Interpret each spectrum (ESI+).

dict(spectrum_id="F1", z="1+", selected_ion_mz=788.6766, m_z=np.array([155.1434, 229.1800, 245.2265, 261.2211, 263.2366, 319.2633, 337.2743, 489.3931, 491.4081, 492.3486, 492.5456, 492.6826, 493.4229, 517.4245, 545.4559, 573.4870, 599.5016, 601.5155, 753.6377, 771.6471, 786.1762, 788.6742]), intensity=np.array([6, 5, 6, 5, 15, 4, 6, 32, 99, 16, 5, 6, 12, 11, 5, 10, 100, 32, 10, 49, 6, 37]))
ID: Level 3: TG 46:4 | C49H86O6 | [M+NH4]+. Sum composition; the individual chains are not resolved. Elutes at 9.3 min.
Annotated peaks: 155.1434: C10H19O+ | 229.1800: C13H25O3+ | 245.2265: C18H29+ | 261.2211: C18H29O+ | 263.2366: C18H31O+ | 319.2633: C21H35O2+ | 337.2743: C21H37O3+ | 489.3931: C31H53O4+ | 491.4081: C31H55O4+ | 493.4229: C31H57O4+ | 517.4245: C33H57O4+ | 545.4559: C35H61O4+ | 573.4870: C37H65O4+ | 599.5016: C39H67O4+ (C10H23NO2 lost) | 753.6377: C49H85O5+ (H2O + NH3 lost) | 771.6471: C49H87O6+ (NH3 lost) | 788.6742: C49H90NO6+ precursor

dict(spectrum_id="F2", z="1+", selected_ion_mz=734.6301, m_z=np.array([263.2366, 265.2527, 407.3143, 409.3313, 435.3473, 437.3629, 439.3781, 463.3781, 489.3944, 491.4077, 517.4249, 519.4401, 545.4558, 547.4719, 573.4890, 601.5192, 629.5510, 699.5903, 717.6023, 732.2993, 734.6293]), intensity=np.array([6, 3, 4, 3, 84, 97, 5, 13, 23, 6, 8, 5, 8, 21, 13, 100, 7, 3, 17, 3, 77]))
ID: Level 3: TG 42:3 | C45H80O6 | [M+NH4]+. Elutes at 9.0 min.
Annotated peaks: 263.2366: C18H31O+ | 435.3473: C27H47O4+ | 437.3629: C27H49O4+ | 439.3781: C27H51O4+ | 463.3781: C29H51O4+ | 489.3944: C31H53O4+ | 491.4077: C31H55O4+ | 517.4249: C33H57O4+ | 519.4401: C33H59O4+ | 545.4558: C35H61O4+ (C10H23NO2 lost) | 547.4719: C35H63O4+ (C10H21NO2 lost) | 573.4890: C37H65O4+ (C8H19NO2 lost) | 601.5192: C39H69O4+ (C6H15NO2 lost) | 629.5510: C41H73O4+ (C4H11NO2 lost) | 717.6023: C45H81O6+ (NH3 lost) | 734.6293: C45H84NO6+ precursor

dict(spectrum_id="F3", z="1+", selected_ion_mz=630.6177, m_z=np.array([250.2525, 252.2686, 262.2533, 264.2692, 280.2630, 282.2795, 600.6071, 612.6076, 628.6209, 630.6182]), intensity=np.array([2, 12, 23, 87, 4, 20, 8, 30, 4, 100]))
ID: The ion is C42H80NO2+. Class: Sphingolipids. Elutes at 8.5 min.
Annotated peaks: 252.2686: C17H34N+ | 262.2533: C18H32N+ | 264.2692: C18H34N+ | 280.2630: C18H34NO+ | 282.2795: C18H36NO+ | 600.6071: C41H78NO+ (CH2O lost) | 612.6076: C42H78NO+ (H2O lost) | 630.6182: C42H80NO2+ precursor

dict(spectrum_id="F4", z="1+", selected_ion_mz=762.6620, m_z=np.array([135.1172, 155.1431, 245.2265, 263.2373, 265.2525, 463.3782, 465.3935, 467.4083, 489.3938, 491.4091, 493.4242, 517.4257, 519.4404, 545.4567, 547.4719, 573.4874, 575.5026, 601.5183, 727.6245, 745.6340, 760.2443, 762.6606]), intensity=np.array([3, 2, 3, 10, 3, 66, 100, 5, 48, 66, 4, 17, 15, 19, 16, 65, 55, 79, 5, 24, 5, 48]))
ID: Level 3: TG 44:3 | C47H84O6 | [M+NH4]+. Sum composition; the individual chains are not resolved. Elutes at 9.3 min.
Annotated peaks: 263.2373: C18H31O+ | 463.3782: C29H51O4+ | 465.3935: C29H53O4+ | 467.4083: C29H55O4+ | 489.3938: C31H53O4+ | 491.4091: C31H55O4+ | 517.4257: C33H57O4+ | 519.4404: C33H59O4+ | 545.4567: C35H61O4+ | 547.4719: C35H63O4+ | 573.4874: C37H65O4+ (C10H23NO2 lost) | 575.5026: C37H67O4+ (C10H21NO2 lost) | 601.5183: C39H69O4+ (C8H19NO2 lost) | 727.6245: C47H83O5+ (H2O + NH3 lost) | 745.6340: C47H85O6+ (NH3 lost) | 762.6606: C47H88NO6+ precursor

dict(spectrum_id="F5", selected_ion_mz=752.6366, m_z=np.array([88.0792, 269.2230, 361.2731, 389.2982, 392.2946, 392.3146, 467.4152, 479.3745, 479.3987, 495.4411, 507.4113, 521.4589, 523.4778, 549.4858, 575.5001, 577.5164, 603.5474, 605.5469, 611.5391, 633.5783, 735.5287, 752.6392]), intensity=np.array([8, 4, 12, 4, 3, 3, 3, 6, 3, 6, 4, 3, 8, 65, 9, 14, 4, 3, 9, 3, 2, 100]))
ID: Unassigned. Elutes at 8.9 min.

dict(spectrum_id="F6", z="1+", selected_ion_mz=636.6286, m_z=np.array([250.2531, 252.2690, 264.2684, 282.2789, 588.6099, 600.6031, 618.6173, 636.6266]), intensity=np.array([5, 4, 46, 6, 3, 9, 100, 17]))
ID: Level 3: Cer 18:1;O2/23:0 | C41H81NO3 | [M+H]+. Elutes at 8.7 min.
Annotated peaks: 250.2531: C17H32N+ | 264.2684: C18H34N+ | 282.2789: C18H36NO+ | 618.6173: C41H80NO2+ (H2O lost) | 636.6266: C41H82NO3+ precursor

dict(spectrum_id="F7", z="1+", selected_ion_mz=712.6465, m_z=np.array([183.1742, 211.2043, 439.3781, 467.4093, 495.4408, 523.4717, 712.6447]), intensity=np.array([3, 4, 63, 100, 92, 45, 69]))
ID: Level 3: TG 40:0 | C43H82O6 | [M+NH4]+. Only the total of carbons and double bonds is known. Elutes at 9.4 min.
Annotated peaks: 439.3781: C27H51O4+ | 467.4093: C29H55O4+ | 495.4408: C31H59O4+ | 523.4717: C33H63O4+ (C10H23NO2 lost) | 712.6447: C43H86NO6+ precursor

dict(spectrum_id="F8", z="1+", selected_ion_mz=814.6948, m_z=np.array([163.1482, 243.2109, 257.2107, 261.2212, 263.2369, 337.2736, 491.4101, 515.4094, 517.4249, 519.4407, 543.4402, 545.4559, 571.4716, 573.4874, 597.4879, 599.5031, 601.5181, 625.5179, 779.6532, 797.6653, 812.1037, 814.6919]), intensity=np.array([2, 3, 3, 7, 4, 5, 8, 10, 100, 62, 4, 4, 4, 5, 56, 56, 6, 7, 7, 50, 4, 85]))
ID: [M+NH4]+ of TG 48:5, C51H88O6 (rule-based lipid annotation). Elutes at 9.5 min.
Annotated peaks: 261.2212: C18H29O+ | 263.2369: C18H31O+ | 337.2736: C21H37O3+ | 491.4101: C31H55O4+ | 515.4094: C33H55O4+ | 517.4249: C33H57O4+ | 519.4407: C33H59O4+ | 543.4402: C35H59O4+ | 571.4716: C37H63O4+ | 573.4874: C37H65O4+ | 597.4879: C39H65O4+ | 599.5031: C39H67O4+ | 601.5181: C39H69O4+ | 625.5179: C41H69O4+ (C10H23NO2 lost) | 779.6532: C51H87O5+ (H2O + NH3 lost) | 797.6653: C51H89O6+ (NH3 lost) | 814.6919: C51H92NO6+ precursor

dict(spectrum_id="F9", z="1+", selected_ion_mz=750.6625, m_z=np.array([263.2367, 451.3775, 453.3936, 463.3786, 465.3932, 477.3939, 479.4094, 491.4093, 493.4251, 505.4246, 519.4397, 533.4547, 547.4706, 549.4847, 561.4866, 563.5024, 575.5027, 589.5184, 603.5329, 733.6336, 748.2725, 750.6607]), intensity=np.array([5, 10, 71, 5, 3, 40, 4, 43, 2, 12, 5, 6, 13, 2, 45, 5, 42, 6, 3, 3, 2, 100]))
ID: Lipid: TG 43:2 (C46H84O6, [M+NH4]+). Elutes at 9.4 min.
Annotated peaks: 263.2367: C18H31O+ | 451.3775: C28H51O4+ | 453.3936: C28H53O4+ | 463.3786: C29H51O4+ | 477.3939: C30H53O4+ | 479.4094: C30H55O4+ | 491.4093: C31H55O4+ | 505.4246: C32H57O4+ | 519.4397: C33H59O4+ | 533.4547: C34H61O4+ | 547.4706: C35H63O4+ | 561.4866: C36H65O4+ (C10H23NO2 lost) | 563.5024: C36H67O4+ (C10H21NO2 lost) | 575.5027: C37H67O4+ (C9H21NO2 lost) | 589.5184: C38H69O4+ (C8H19NO2 lost) | 603.5329: C39H71O4+ (C7H17NO2 lost) | 750.6607: C46H88NO6+ precursor

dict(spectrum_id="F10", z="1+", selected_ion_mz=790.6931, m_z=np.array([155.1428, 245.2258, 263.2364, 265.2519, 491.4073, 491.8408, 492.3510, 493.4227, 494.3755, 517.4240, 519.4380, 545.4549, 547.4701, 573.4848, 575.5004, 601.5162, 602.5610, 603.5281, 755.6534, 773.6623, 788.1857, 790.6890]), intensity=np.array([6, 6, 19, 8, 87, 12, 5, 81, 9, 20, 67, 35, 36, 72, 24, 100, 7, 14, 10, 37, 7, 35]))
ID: triacylglycerol; TG 46:3; C49H88O6; [M+NH4]+. Elutes at 9.6 min.
Annotated peaks: 155.1428: C10H19O+ | 245.2258: C18H29+ | 263.2364: C18H31O+ | 265.2519: C18H33O+ | 491.4073: C31H55O4+ | 493.4227: C31H57O4+ | 517.4240: C33H57O4+ | 545.4549: C35H61O4+ | 547.4701: C35H63O4+ | 573.4848: C37H65O4+ | 601.5162: C39H69O4+ (C10H23NO2 lost) | 755.6534: C49H87O5+ (H2O + NH3 lost) | 773.6623: C49H89O6+ (NH3 lost) | 790.6890: C49H92NO6+ precursor

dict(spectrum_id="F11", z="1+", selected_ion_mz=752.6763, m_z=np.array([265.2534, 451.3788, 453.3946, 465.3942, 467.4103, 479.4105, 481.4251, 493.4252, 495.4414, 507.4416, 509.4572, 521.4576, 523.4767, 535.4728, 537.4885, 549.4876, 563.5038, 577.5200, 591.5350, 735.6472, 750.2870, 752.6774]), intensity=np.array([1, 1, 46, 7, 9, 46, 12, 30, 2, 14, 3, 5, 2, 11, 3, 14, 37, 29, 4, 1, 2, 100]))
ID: triacylglycerol; TG 43:1; C46H86O6; [M+NH4]+. Elutes at 9.7 min.
Annotated peaks: 453.3946: C28H53O4+ | 465.3942: C29H53O4+ | 467.4103: C29H55O4+ | 479.4105: C30H55O4+ | 481.4251: C30H57O4+ | 493.4252: C31H57O4+ | 495.4414: C31H59O4+ | 507.4416: C32H59O4+ | 509.4572: C32H61O4+ | 521.4576: C33H61O4+ | 535.4728: C34H63O4+ | 537.4885: C34H65O4+ | 549.4876: C35H65O4+ | 563.5038: C36H67O4+ (C10H23NO2 lost) | 577.5200: C37H69O4+ (C9H21NO2 lost) | 591.5350: C38H71O4+ (C8H19NO2 lost) | 752.6774: C46H90NO6+ precursor

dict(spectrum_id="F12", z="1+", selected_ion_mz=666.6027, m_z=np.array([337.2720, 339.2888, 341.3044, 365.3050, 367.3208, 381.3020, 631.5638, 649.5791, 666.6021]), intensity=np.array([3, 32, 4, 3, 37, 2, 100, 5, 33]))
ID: Fragments are those of a diacylglycerol. Mass fits DG 18:1_20:1, C41H76O5, as [M+NH4]+. Double-bond positions are not determined. Elutes at 8.5 min.
Annotated peaks: 339.2888: C21H39O3+ | 341.3044: C21H41O3+ | 367.3208: C23H43O3+ | 631.5638: C41H75O4+ (H2O + NH3 lost) | 649.5791: C41H77O5+ (NH3 lost) | 666.6021: C41H80NO5+ precursor

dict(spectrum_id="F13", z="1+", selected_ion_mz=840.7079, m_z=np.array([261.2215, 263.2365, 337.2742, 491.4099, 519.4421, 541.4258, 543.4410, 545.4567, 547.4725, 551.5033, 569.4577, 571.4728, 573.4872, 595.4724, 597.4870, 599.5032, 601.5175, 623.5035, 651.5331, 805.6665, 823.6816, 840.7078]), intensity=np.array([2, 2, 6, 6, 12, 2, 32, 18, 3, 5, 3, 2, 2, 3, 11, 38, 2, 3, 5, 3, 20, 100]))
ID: triacylglycerol; TG 50:6; C53H90O6; [M+NH4]+. Elutes at 9.6 min.
Annotated peaks: 263.2365: C18H31O+ | 337.2742: C21H37O3+ | 491.4099: C31H55O4+ | 519.4421: C33H59O4+ | 541.4258: C35H57O4+ | 543.4410: C35H59O4+ | 545.4567: C35H61O4+ | 547.4725: C35H63O4+ | 551.5033: C35H67O4+ | 569.4577: C37H61O4+ | 571.4728: C37H63O4+ | 573.4872: C37H65O4+ | 595.4724: C39H63O4+ | 597.4870: C39H65O4+ | 599.5032: C39H67O4+ | 601.5175: C39H69O4+ | 623.5035: C41H67O4+ | 651.5331: C43H71O4+ (C10H23NO2 lost) | 805.6665: C53H89O5+ (H2O + NH3 lost) | 823.6816: C53H91O6+ (NH3 lost) | 840.7078: C53H94NO6+ precursor

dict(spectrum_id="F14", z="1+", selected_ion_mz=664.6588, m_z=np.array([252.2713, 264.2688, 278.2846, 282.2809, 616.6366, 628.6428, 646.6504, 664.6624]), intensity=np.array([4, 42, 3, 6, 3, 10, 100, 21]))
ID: Level 3: Cer 18:1;O2/25:0 | C43H85NO3 | [M+H]+. Double-bond positions are not determined. Elutes at 9.1 min.
Annotated peaks: 264.2688: C18H34N+ | 282.2809: C18H36NO+ | 628.6428: C43H82NO+ (2 H2O lost) | 646.6504: C43H84NO2+ (H2O lost) | 664.6624: C43H86NO3+ precursor

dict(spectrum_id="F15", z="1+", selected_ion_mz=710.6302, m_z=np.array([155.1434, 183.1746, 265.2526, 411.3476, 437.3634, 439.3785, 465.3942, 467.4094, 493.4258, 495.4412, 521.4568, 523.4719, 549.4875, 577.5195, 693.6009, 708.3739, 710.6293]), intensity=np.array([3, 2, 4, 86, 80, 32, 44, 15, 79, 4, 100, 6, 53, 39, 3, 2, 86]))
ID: [M+NH4]+ of TG 40:1, C43H80O6 (rule-based lipid annotation). Only the total of carbons and double bonds is known. Elutes at 9.2 min.
Annotated peaks: 265.2526: C18H33O+ | 411.3476: C25H47O4+ | 437.3634: C27H49O4+ | 439.3785: C27H51O4+ | 465.3942: C29H53O4+ | 467.4094: C29H55O4+ | 493.4258: C31H57O4+ | 521.4568: C33H61O4+ (C10H23NO2 lost) | 523.4719: C33H63O4+ (C10H21NO2 lost) | 549.4875: C35H65O4+ (C8H19NO2 lost) | 577.5195: C37H69O4+ (C6H15NO2 lost) | 710.6293: C43H84NO6+ precursor

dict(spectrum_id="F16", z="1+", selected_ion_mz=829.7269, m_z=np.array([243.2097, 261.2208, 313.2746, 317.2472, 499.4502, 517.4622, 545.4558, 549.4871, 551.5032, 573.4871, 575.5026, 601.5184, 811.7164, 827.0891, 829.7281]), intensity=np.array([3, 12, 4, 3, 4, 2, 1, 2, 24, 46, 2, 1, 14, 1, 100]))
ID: C53H97O6+; most likely C53H96O6 as [M+H]+. No structure assigned. Class: Glycerolipids. Elutes at 9.2 min.
Annotated peaks: 243.2097: C18H27+ | 261.2208: C18H29O+ | 313.2746: C19H37O3+ | 317.2472: C21H33O2+ | 499.4502: C34H59O2+ | 551.5032: C35H67O4+ | 573.4871: C37H65O4+ | 575.5026: C37H67O4+ | 811.7164: C53H95O5+ (H2O lost) | 829.7281: C53H97O6+ precursor

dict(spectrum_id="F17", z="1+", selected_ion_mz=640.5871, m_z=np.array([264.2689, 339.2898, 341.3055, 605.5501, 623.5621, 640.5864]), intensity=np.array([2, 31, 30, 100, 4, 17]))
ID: DG 18:0_18:1, C39H74O5, [M+NH4]+; diacylglycerol by its class-specific fragments. Double-bond positions are not determined. Elutes at 8.5 min.
Annotated peaks: 339.2898: C21H39O3+ | 341.3055: C21H41O3+ | 605.5501: C39H73O4+ (H2O + NH3 lost) | 623.5621: C39H75O5+ (NH3 lost) | 640.5864: C39H78NO5+ precursor

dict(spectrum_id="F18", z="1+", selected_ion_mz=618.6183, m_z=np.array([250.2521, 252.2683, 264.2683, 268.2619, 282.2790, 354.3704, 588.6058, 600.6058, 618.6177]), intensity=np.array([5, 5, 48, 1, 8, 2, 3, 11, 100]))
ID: The ion is C41H80NO2+. Elutes at 8.7 min.
Annotated peaks: 250.2521: C17H32N+ | 252.2683: C17H34N+ | 264.2683: C18H34N+ | 282.2790: C18H36NO+ | 588.6058: C40H78NO+ (CH2O lost) | 600.6058: C41H78NO+ (H2O lost) | 618.6177: C41H80NO2+ precursor

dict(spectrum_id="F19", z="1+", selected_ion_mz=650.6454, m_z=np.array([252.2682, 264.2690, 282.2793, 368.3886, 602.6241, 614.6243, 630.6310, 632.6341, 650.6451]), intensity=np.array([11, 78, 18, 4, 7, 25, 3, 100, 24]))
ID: Cer 18:1;O2/24:0, C42H83NO3, [M+H]+; ceramide by its class-specific fragments. Double-bond positions are not determined. Elutes at 8.9 min.
Annotated peaks: 252.2682: C17H34N+ | 264.2690: C18H34N+ | 282.2793: C18H36NO+ | 602.6241: C41H80NO+ (CH4O2 lost) | 614.6243: C42H80NO+ (2 H2O lost) | 632.6341: C42H82NO2+ (H2O lost) | 650.6451: C42H84NO3+ precursor

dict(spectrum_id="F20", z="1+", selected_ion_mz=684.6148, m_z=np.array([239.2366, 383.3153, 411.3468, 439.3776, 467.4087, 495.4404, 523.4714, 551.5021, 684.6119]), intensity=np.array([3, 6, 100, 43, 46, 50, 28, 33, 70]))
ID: [M+NH4]+ of TG 38:0, C41H78O6 (rule-based lipid annotation). Sum composition; the individual chains are not resolved. Elutes at 9.1 min.
Annotated peaks: 383.3153: C23H43O4+ | 411.3468: C25H47O4+ | 439.3776: C27H51O4+ | 467.4087: C29H55O4+ | 495.4404: C31H59O4+ (C10H23NO2 lost) | 523.4714: C33H63O4+ (C8H19NO2 lost) | 551.5021: C35H67O4+ (C6H15NO2 lost) | 684.6119: C41H82NO6+ precursor

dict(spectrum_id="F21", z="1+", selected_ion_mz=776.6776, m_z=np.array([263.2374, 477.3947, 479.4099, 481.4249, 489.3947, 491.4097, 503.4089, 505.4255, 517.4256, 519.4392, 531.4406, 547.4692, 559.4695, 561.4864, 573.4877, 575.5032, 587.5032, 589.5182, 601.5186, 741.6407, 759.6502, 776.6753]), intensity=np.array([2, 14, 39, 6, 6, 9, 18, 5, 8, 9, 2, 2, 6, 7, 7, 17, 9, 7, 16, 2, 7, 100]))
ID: [M+NH4]+ of TG 45:3, C48H86O6 (rule-based lipid annotation). Elutes at 9.5 min.
Annotated peaks: 263.2374: C18H31O+ | 477.3947: C30H53O4+ | 479.4099: C30H55O4+ | 481.4249: C30H57O4+ | 489.3947: C31H53O4+ | 491.4097: C31H55O4+ | 503.4089: C32H55O4+ | 505.4255: C32H57O4+ | 517.4256: C33H57O4+ | 519.4392: C33H59O4+ | 531.4406: C34H59O4+ | 547.4692: C35H63O4+ | 559.4695: C36H63O4+ | 561.4864: C36H65O4+ | 573.4877: C37H65O4+ | 575.5032: C37H67O4+ | 587.5032: C38H67O4+ (C10H23NO2 lost) | 589.5182: C38H69O4+ (C10H21NO2 lost) | 601.5186: C39H69O4+ (C9H21NO2 lost) | 741.6407: C48H85O5+ (H2O + NH3 lost) | 759.6502: C48H87O6+ (NH3 lost) | 776.6753: C48H90NO6+ precursor

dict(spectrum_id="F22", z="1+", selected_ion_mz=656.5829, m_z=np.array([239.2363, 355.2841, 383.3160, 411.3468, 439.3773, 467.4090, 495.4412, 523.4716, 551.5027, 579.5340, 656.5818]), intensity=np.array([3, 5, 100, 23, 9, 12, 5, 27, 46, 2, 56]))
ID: Level 3: TG 36:0 | C39H74O6 | [M+NH4]+. Elutes at 8.7 min.
Annotated peaks: 355.2841: C21H39O4+ | 383.3160: C23H43O4+ | 411.3468: C25H47O4+ | 439.3773: C27H51O4+ | 467.4090: C29H55O4+ (C10H23NO2 lost) | 495.4412: C31H59O4+ (C8H19NO2 lost) | 523.4716: C33H63O4+ (C6H15NO2 lost) | 551.5027: C35H67O4+ (C4H11NO2 lost) | 656.5818: C39H78NO6+ precursor

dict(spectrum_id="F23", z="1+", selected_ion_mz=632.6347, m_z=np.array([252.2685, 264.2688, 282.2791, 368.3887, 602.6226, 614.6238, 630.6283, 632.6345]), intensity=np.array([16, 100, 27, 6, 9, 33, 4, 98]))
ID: The ion is C42H82NO2+. Class: Sphingolipids. Elutes at 8.9 min.
Annotated peaks: 252.2685: C17H34N+ | 264.2688: C18H34N+ | 282.2791: C18H36NO+ | 368.3887: C24H50NO+ | 602.6226: C41H80NO+ (CH2O lost) | 614.6238: C42H80NO+ (H2O lost)

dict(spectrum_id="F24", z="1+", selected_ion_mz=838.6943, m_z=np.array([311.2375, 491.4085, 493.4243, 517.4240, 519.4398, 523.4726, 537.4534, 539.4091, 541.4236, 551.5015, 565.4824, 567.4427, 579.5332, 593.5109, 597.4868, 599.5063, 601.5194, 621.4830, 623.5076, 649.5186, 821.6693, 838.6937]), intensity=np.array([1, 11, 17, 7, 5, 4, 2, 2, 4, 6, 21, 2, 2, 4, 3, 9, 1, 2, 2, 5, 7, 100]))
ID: triacylglycerol; TG 50:7; C53H88O6; [M+NH4]+. Elutes at 9.5 min.
Annotated peaks: 311.2375: C22H31O+ | 491.4085: C31H55O4+ | 493.4243: C31H57O4+ | 517.4240: C33H57O4+ | 519.4398: C33H59O4+ | 523.4726: C33H63O4+ | 537.4534: C33H61O5+ | 539.4091: C35H55O4+ | 541.4236: C35H57O4+ | 551.5015: C35H67O4+ | 565.4824: C35H65O5+ | 567.4427: C37H59O4+ | 579.5332: C37H71O4+ | 593.5109: C37H69O5+ | 597.4868: C39H65O4+ | 599.5063: C39H67O4+ | 601.5194: C39H69O4+ | 623.5076: C41H67O4+ | 649.5186: C43H69O4+ (C10H23NO2 lost) | 821.6693: C53H89O6+ (NH3 lost) | 838.6937: C53H92NO6+ precursor

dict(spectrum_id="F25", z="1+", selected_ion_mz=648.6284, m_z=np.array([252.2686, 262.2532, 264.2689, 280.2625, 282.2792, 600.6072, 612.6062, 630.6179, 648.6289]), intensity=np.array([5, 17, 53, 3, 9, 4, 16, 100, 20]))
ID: Fragments are those of a ceramide. Mass fits Cer 42:2;O2, C42H81NO3, as [M+H]+. Elutes at 8.5 min.
Annotated peaks: 252.2686: C17H34N+ | 262.2532: C18H32N+ | 264.2689: C18H34N+ | 282.2792: C18H36NO+ | 612.6062: C42H78NO+ (2 H2O lost) | 630.6179: C42H80NO2+ (H2O lost) | 648.6289: C42H82NO3+ precursor

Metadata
Species named by the depositors: Homo sapiens/Rattus norvegicus
Method: QTOF positive mode
Project: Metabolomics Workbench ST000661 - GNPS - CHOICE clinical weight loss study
